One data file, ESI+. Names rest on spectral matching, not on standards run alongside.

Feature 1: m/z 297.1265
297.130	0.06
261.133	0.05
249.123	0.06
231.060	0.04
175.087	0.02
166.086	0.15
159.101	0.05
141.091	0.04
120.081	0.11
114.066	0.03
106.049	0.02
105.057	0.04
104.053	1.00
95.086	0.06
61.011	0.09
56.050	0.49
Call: Level 2: H-Met-Phe-OH | C14H20N2O3S | [M+H]+ | CSCCC(N)C(=O)NC(Cc1ccccc1)C(=O)O. (Organic acids and derivatives > Carboxylic acids and derivatives). Eluted at 2.4 min.
Assigned peaks: 56.050 C3H6N+ | 61.011 C2H5S+ | 95.086 C7H11+ | 104.053 C4H10NS+ (C10H11NO3 lost) | 120.081 C8H10N+ phenylalanine immonium | 166.086 C9H12NO2+ (C5H9NOS lost) | 175.087 C10H11N2O+ (C4H10O2S lost) | 249.123 C13H17N2O3+ (CH4S lost) | 297.130 C14H21N2O3S+ (precursor)

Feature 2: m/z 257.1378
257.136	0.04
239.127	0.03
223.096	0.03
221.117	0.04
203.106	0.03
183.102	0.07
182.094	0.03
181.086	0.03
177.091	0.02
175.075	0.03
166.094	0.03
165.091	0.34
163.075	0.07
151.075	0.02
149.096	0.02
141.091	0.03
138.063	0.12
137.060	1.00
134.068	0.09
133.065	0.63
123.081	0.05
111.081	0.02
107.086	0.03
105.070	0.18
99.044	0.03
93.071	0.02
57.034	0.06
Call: Likely formula C13H20O5 ([M+H]+, ion C13H21O5+). Estimated probability 0.97. Eluted at 2.3 min.
Chance of each structure for C13H20O5 [M+H]+: 2-[4-(3-Hydroxypropyl)-2-methoxyphenoxy]-1,3-propanediol, COc1cc(CCCO)ccc1OC(CO)CO, p=0.18 | not listed, p=0.82
Assigned peaks: 57.034 C3H5O+ | 105.070 C8H9+ (C5H12O5 lost) | 123.081 C8H11O+ (C5H10O4 lost) | 133.065 C9H9O+ (C4H12O4 lost) | 137.060 C8H9O2+ (C5H12O3 lost) | 163.075 C10H11O2+ (C3H10O3 lost) | 165.091 C10H13O2+ (C3H8O3 lost) | 183.102 C10H15O3+ (C3H6O2 lost) | 221.117 C13H17O3+ (2 H2O lost) | 257.136 C13H21O5+ (precursor)

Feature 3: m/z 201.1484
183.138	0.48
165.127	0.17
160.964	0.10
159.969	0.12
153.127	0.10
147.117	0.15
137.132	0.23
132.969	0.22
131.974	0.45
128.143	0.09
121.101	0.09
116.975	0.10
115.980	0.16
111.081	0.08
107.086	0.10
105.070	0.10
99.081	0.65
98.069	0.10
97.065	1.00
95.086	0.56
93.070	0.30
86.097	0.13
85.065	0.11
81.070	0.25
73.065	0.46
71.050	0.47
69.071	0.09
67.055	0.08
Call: Formula only (level 4): ion C11H21O3+; adduct uncertain. Eluted at 2.3 min.
Assigned peaks: 67.055 C5H7+ (C6H14O3 lost) | 69.071 C5H9+ (C6H12O3 lost) | 71.050 C4H7O+ (C7H14O2 lost) | 73.065 C4H9O+ (C7H12O2 lost) | 81.070 C6H9+ (C5H12O3 lost) | 85.065 C5H9O+ (C6H12O2 lost) | 93.070 C7H9+ (C4H12O3 lost) | 95.086 C7H11+ (C4H10O3 lost) | 97.065 C6H9O+ (C5H12O2 lost) | 99.081 C6H11O+ (C5H10O2 lost) | 105.070 C8H9+ (C3H12O3 lost) | 107.086 C8H11+ (C3H10O3 lost) | 111.081 C7H11O+ (C4H10O2 lost) | 121.101 C9H13+ (C2H8O3 lost) | 137.132 C10H17+ (CH2O2 + H2O lost) | 147.117 C11H15+ (3 H2O lost) | 153.127 C10H17O+ (CH4O2 lost) | 165.127 C11H17O+ (2 H2O lost) | 183.138 C11H19O2+ (H2O lost)

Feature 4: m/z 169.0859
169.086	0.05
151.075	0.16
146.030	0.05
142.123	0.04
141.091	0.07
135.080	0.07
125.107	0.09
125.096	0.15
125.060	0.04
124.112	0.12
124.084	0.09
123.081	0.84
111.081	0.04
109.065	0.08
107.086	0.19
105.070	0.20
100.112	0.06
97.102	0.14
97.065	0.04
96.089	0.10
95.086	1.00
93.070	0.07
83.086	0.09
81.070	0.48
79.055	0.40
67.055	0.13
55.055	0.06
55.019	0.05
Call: Composition C9H13O3+; not identified further. Estimated probability 1.00. Eluted at 2.4 min.
Assigned peaks: 55.019 C3H3O+ (C6H10O2 lost) | 55.055 C4H7+ (C5H6O3 lost) | 67.055 C5H7+ (C4H6O3 lost) | 79.055 C6H7+ (C3H6O3 lost) | 81.070 C6H9+ (C3H4O3 lost) | 83.086 C6H11+ (C3H2O3 lost) | 93.070 C7H9+ (C2H4O3 lost) | 95.086 C7H11+ (C2H2O3 lost) | 97.065 C6H9O+ (C3H4O2 lost) | 97.102 C7H13+ (C2O3 lost) | 105.070 C8H9+ (CH2O2 + H2O lost) | 107.086 C8H11+ (CH2O3 lost) | 109.065 C7H9O+ (C2H4O2 lost) | 111.081 C7H11O+ (C2H2O2 lost) | 123.081 C8H11O+ (CH2O2 lost) | 125.060 C7H9O2+ (C2H4O lost) | 125.096 C8H13O+ (CO2 lost) | 141.091 C8H13O2+ (CO lost) | 151.075 C9H11O2+ (H2O lost) | 169.086 C9H13O3+ (precursor)

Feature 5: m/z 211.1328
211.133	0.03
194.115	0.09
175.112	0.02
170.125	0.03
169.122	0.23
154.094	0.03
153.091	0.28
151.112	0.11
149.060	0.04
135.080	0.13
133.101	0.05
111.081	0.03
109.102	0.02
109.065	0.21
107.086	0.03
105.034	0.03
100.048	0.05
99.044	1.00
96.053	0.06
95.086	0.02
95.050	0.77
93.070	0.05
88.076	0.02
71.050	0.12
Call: Composition C12H19O3+; not identified further. Estimated probability 1.00. Eluted at 2.3 min.
Assigned peaks: 71.050 C4H7O+ (C8H12O2 lost) | 93.070 C7H9+ (C5H10O3 lost) | 95.050 C6H7O+ (C6H12O2 lost) | 99.044 C5H7O2+ (C7H12O lost) | 109.065 C7H9O+ (C5H10O2 lost) | 133.101 C10H13+ (C2H6O3 lost) | 135.080 C9H11O+ (C3H8O2 lost) | 149.060 C9H9O2+ (C3H10O lost) | 151.112 C10H15O+ (C2H4O2 lost) | 153.091 C9H13O2+ (C3H6O lost) | 169.122 C10H17O2+ (C2H2O lost) | 211.133 C12H19O3+ (precursor)

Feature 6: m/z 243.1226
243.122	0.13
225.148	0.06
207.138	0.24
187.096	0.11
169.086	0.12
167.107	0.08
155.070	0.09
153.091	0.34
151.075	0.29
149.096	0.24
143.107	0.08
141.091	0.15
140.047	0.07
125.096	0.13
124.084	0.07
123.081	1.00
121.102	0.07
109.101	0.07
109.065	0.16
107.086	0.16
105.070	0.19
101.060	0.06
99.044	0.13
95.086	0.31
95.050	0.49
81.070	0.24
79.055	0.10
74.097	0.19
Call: Composition C12H19O5+; not identified further. Estimated probability 0.99. Eluted at 2.4 min.
Assigned peaks: 79.055 C6H7+ (C6H12O5 lost) | 81.070 C6H9+ (C6H10O5 lost) | 95.050 C6H7O+ (C6H12O4 lost) | 95.086 C7H11+ (C5H8O5 lost) | 99.044 C5H7O2+ (C7H12O3 lost) | 101.060 C5H9O2+ (C7H10O3 lost) | 105.070 C8H9+ (C4H10O5 lost) | 107.086 C8H11+ (C4H8O5 lost) | 109.065 C7H9O+ (C5H10O4 lost) | 109.101 C8H13+ (C4H6O5 lost) | 121.102 C9H13+ (C3H6O5 lost) | 123.081 C8H11O+ (C4H8O4 lost) | 125.096 C8H13O+ (C4H6O4 lost) | 141.091 C8H13O2+ (C4H6O3 lost) | 143.107 C8H15O2+ (C4H4O3 lost) | 149.096 C10H13O+ (C2H6O4 lost) | 151.075 C9H11O2+ (C3H8O3 lost) | 153.091 C9H13O2+ (C3H6O3 lost) | 155.070 C8H11O3+ (C4H8O2 lost) | 167.107 C10H15O2+ (C2H4O3 lost) | 169.086 C9H13O3+ (C3H6O2 lost) | 187.096 C9H15O4+ (C3H4O lost) | 243.122 C12H19O5+ (precursor)

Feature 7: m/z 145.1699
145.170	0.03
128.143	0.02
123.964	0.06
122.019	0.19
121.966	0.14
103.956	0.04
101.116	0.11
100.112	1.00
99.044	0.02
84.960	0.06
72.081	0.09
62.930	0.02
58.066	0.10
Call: Likely formula C8H20N2 ([M+H]+, ion C8H21N2+). Class: Organonitrogen compounds. Estimated probability 0.95. Eluted at 2.3 min.
Assigned peaks: 58.066 C3H8N+ (C5H13N lost) | 72.081 C4H10N+ (C4H11N lost) | 100.112 C6H14N+ (C2H7N lost) | 145.170 C8H21N2+ (precursor)

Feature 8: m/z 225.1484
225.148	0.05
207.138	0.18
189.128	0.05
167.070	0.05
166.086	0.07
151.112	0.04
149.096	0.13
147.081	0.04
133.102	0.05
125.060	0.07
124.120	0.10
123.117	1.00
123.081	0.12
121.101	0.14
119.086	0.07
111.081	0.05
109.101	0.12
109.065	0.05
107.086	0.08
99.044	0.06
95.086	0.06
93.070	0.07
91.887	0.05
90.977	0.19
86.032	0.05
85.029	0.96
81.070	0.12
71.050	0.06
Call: Composition C13H21O3+; not identified further. Estimated probability 1.00. Eluted at 2.3 min.
Assigned peaks: 71.050 C4H7O+ (C9H14O2 lost) | 81.070 C6H9+ (C7H12O3 lost) | 85.029 C4H5O2+ (C9H16O lost) | 93.070 C7H9+ (C6H12O3 lost) | 95.086 C7H11+ (C6H10O3 lost) | 99.044 C5H7O2+ (C8H14O lost) | 107.086 C8H11+ (C5H10O3 lost) | 109.065 C7H9O+ (C6H12O2 lost) | 109.101 C8H13+ (C5H8O3 lost) | 111.081 C7H11O+ (C6H10O2 lost) | 119.086 C9H11+ (C4H10O3 lost) | 121.101 C9H13+ (C4H8O3 lost) | 123.081 C8H11O+ (C5H10O2 lost) | 123.117 C9H15+ (C4H6O3 lost) | 125.060 C7H9O2+ (C6H12O lost) | 133.102 C10H13+ (C3H8O3 lost) | 147.081 C10H11O+ (C3H10O2 lost) | 149.096 C10H13O+ (C3H8O2 lost) | 151.112 C10H15O+ (C3H6O2 lost) | 167.070 C9H11O3+ (C4H10 lost) | 189.128 C13H17O+ (2 H2O lost) | 207.138 C13H19O2+ (H2O lost) | 225.148 C13H21O3+ (precursor)

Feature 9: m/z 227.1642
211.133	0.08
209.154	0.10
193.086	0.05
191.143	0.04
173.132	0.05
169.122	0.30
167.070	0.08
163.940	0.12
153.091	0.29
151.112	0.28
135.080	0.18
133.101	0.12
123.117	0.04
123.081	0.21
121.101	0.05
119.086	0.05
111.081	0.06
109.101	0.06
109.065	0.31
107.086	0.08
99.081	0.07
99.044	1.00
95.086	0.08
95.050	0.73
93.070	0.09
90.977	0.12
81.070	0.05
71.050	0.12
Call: Composition C13H23O3+; not identified further. Estimated probability 0.99. Eluted at 2.3 min.
Assigned peaks: 71.050 C4H7O+ (C9H16O2 lost) | 81.070 C6H9+ (C7H14O3 lost) | 93.070 C7H9+ (C6H14O3 lost) | 95.050 C6H7O+ (C7H16O2 lost) | 95.086 C7H11+ (C6H12O3 lost) | 99.044 C5H7O2+ (C8H16O lost) | 99.081 C6H11O+ (C7H12O2 lost) | 107.086 C8H11+ (C5H12O3 lost) | 109.065 C7H9O+ (C6H14O2 lost) | 109.101 C8H13+ (C5H10O3 lost) | 111.081 C7H11O+ (C6H12O2 lost) | 119.086 C9H11+ (C4H12O3 lost) | 121.101 C9H13+ (C4H10O3 lost) | 123.081 C8H11O+ (C5H12O2 lost) | 133.101 C10H13+ (C3H10O3 lost) | 151.112 C10H15O+ (C3H8O2 lost) | 153.091 C9H13O2+ (C4H10O lost) | 169.122 C10H17O2+ (C3H6O lost) | 173.132 C13H17+ (3 H2O lost) | 191.143 C13H19O+ (2 H2O lost) | 209.154 C13H21O2+ (H2O lost) | 211.133 C12H19O3+ (CH4 lost)

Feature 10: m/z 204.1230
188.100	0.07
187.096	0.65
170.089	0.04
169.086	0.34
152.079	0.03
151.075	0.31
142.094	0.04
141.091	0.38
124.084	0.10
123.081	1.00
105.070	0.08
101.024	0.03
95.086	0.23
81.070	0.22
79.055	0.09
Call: Composition C9H18NO4+; not identified further. Estimated probability 1.00. Eluted at 2.4 min.
Assigned peaks: 79.055 C6H7+ (C3H11NO4 lost) | 81.070 C6H9+ (C3H9NO4 lost) | 95.086 C7H11+ (C2H7NO4 lost) | 105.070 C8H9+ (CH9NO4 lost) | 123.081 C8H11O+ (CH7NO3 lost) | 141.091 C8H13O2+ (CH5NO2 lost) | 151.075 C9H11O2+ (2 H2O + NH3 lost) | 169.086 C9H13O3+ (H2O + NH3 lost) | 187.096 C9H15O4+ (NH3 lost)

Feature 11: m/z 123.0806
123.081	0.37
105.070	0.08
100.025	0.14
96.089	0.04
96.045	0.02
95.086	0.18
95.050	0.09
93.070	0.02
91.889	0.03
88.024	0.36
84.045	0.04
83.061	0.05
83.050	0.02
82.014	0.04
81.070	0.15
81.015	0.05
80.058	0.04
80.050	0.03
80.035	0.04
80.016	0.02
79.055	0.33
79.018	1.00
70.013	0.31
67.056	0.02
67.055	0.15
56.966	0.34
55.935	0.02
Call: Likely formula C8H10O ([M+H]+, ion C8H11O+). Estimated probability 0.97. Eluted at 2.4 min.
Assigned peaks: 67.055 C5H7+ (C3H4O lost) | 79.018 C5H3O+ (C3H8 lost) | 79.055 C6H7+ (C2H4O lost) | 81.070 C6H9+ (C2H2O lost) | 95.050 C6H7O+ (C2H4 lost) | 95.086 C7H11+ (CO lost) | 105.070 C8H9+ (H2O lost) | 123.081 C8H11O+ (precursor)

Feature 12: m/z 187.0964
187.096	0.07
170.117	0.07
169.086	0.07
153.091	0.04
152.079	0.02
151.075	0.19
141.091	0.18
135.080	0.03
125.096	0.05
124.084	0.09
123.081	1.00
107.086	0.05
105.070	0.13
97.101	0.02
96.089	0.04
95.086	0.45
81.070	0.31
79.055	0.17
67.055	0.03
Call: Composition C9H15O4+; not identified further. Estimated probability 1.00. Eluted at 2.4 min.
Assigned peaks: 79.055 C6H7+ (C3H8O4 lost) | 81.070 C6H9+ (C3H6O4 lost) | 95.086 C7H11+ (C2H4O4 lost) | 105.070 C8H9+ (CH6O4 lost) | 107.086 C8H11+ (CH4O4 lost) | 123.081 C8H11O+ (CH2O2 + H2O lost) | 125.096 C8H13O+ (CH2O3 lost) | 141.091 C8H13O2+ (CH2O2 lost) | 151.075 C9H11O2+ (2 H2O lost) | 169.086 C9H13O3+ (H2O lost) | 187.096 C9H15O4+ (precursor)

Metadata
Source given for the study: Homo sapiens
Acquired on: Q Exactive
Study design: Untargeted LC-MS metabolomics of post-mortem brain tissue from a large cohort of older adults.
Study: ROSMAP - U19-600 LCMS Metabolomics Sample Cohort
